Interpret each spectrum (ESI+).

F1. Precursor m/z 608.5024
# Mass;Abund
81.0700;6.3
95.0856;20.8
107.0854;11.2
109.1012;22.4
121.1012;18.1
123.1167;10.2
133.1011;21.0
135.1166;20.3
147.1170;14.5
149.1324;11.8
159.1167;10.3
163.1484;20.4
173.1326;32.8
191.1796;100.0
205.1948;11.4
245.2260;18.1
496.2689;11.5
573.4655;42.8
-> C40H66NO3+; most likely C40H62O3 as [M+NH4]+. No structure assigned. Class: Prenol lipids. Confidence 0.98. Retention 402 s.
Possible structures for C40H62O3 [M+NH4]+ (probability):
  C=C1CCC2C(C)(C)CCCC2(C)C1CC=C(C=O)CC1OC(CC2C(=C)CCC3C(C)(C)CCCC23C)C2COCC12 (in silico): 5%
  C=C1CCC2C(C)(C)CCCC2(C)C1CCC1=CCC(C(=O)CCC2C(=C)CCC3C(C)(C(=O)OC)CCCC23C)CC1: 5%
  something else: 90%

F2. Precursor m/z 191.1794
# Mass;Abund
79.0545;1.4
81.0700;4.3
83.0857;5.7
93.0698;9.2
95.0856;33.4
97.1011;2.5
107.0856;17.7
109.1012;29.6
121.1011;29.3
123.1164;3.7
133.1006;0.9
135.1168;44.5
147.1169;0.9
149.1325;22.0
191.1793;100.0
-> Fragments: 135.1168 C10H15+, 121.1011 C9H13+, 109.1012 C8H13+, 95.0856 C7H11+. The ion is C14H23+. Confidence 1.00. Retention 390 s.

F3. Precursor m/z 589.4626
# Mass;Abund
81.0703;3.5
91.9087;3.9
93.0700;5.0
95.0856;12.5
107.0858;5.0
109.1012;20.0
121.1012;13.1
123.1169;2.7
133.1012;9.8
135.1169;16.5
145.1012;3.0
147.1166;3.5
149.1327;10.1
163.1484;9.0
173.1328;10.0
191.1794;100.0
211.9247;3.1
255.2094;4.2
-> The ion is C40H61O3+. Confidence 0.93. Retention 369 s.

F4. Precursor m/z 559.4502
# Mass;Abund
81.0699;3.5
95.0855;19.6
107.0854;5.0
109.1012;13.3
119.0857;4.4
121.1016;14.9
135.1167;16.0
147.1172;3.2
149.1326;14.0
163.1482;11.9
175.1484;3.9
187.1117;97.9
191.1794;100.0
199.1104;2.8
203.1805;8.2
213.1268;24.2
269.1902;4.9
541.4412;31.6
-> Assigned ions: 191.1794 C14H23+, 187.1117 C13H15O+. The ion is best explained as C39H59O2+. Retention 423 s.

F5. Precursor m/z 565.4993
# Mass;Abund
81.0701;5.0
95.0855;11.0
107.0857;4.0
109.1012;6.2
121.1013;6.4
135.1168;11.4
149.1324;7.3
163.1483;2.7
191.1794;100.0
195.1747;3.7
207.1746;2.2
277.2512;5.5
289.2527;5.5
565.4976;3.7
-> Formula C39H64O2 ([M+H]+), rings plus double bonds: 8. No structure assigned. Retention 375 s.

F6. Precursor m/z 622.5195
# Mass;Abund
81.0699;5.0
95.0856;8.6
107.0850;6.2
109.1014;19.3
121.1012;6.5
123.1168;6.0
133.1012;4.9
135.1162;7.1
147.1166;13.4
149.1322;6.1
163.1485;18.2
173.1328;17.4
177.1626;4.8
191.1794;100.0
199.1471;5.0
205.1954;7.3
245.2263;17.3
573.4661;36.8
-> Peaks explained: 573.4661 C40H61O2+, 191.1794 C14H23+, 109.1014 C8H13+. The ion is C41H68NO3+. Class: Prenol lipids. Confidence 0.97. Retention 409 s.

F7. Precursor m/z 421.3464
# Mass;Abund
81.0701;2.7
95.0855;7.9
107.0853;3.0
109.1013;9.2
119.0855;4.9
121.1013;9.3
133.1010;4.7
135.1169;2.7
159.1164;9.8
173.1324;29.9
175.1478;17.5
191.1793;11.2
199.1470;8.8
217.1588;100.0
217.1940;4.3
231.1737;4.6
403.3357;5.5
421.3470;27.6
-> Main product ions: 217.1588 C15H21O+, 175.1478 C13H19+, 173.1324 C13H17+. The ion is C30H45O+. Class: Prenol lipids. Confidence 0.99. Retention 376 s.

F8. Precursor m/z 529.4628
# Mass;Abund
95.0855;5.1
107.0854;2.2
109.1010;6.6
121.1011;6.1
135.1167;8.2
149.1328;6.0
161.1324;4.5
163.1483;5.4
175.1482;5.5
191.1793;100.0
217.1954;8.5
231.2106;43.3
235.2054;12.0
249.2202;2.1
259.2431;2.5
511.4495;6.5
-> Tentative composition C35H61O3+. Class: Prenol lipids. Confidence 0.90. Retention 373 s.

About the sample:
Organism or sample type: Cucumis melo
MS platform: q-exactive
Treatment: untreated seeds (control)
Time: 45 days plant
Material: root
Project: Bacterized plants 2 - control and 3610
Tags: Bacillus, melon
